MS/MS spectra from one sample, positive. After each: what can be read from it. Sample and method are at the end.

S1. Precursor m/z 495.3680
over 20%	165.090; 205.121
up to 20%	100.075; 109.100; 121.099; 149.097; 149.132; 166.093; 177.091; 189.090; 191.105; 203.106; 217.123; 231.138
Ion C29H51O6+, likely [M+H]+ of C29H50O6; structure open. Likely class: Prenol lipids. (p = 0.96). It comes off at 364 s.

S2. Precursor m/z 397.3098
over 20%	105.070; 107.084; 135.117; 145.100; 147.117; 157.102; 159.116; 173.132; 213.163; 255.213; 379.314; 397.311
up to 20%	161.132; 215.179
Composition C27H41O2+; not identified further. Likely class: Steroids and steroid derivatives. (p = 1.00). It comes off at 374 s.
Structure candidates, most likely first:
  3beta,7alpha-Dihydroxy-5-cholestenoate, CC(CCCC(C)C1CCC2C3C(O)C=C4CC(O)CCC4(C)C3CCC12C)C(=O)O as [M+H-2H2O]+: 22%
  CC(CCCC(C)C1CCC2C3C=CC4=CC(O)CCC4(C)C3CCC12C)C(=O)O as [M+H-H2O]+: 4%
  3beta,4beta-dihydroxycholest-5-en-26-oate, CC(CCCC(C)C1CCC2C3CC=C4C(O)C(O)CCC4(C)C3CCC12C)C(=O)O as [M+H-2H2O]+: 4%
  other: 70%

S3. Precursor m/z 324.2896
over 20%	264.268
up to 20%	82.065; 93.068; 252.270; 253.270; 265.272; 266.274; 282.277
Composition C20H38NO2+; not identified further. Likely class: Sphingolipids. (p = 1.00). It comes off at 429 s.

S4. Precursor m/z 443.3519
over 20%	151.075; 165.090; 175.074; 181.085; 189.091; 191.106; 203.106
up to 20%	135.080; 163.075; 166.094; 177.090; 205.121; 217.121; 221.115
Composition C29H47O3+; not identified further. Likely class: Prenol lipids. (p = 0.99). It comes off at 434 s.

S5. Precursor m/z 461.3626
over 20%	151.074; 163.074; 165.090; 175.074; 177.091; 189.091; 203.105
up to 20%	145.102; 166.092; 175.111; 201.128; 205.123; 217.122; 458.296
Composition C29H49O4+; not identified further. Likely class: Prenol lipids. (p = 0.99). It comes off at 438 s.

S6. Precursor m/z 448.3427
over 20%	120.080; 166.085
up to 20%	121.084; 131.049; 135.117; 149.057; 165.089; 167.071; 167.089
Composition C27H46NO4+; not identified further. Likely class: Carboxylic acids and derivatives. (p = 1.00). It comes off at 442 s.

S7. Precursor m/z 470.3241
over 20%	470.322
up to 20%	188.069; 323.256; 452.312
Ion C27H45NNaO4+, likely [M+Na]+ of C27H45NO4; structure open. Likely class: Carboxylic acids and derivatives. (p = 0.90). It comes off at 443 s.
Structure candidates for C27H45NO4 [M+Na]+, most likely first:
  CCCCCCC(O)CCCCCCCCCCC(=O)NC(Cc1ccccc1)C(=O)O (in silico): 5%
  3-hydroxyoctadecanoyl phenylalanine, CCCCCCCCCCCCCCCC(O)CC(=O)NC(Cc1ccccc1)C(=O)O (in silico): 3%
  CCCCCCCCCCCCCCCCC(O)C(=O)NC(Cc1ccccc1)C(=O)O (in silico): 3%
  other: 89%

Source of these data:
Organism: Acinonyx jubatus
Mass spectrometer: maXis
Preparation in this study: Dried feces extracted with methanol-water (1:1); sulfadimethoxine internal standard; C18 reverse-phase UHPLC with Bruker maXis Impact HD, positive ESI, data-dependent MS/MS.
Sample metadata: health: healthy; method: C18 positive ESI maXis; treatment: diet change to new meat diet; time: Day 7; material: feces
Study: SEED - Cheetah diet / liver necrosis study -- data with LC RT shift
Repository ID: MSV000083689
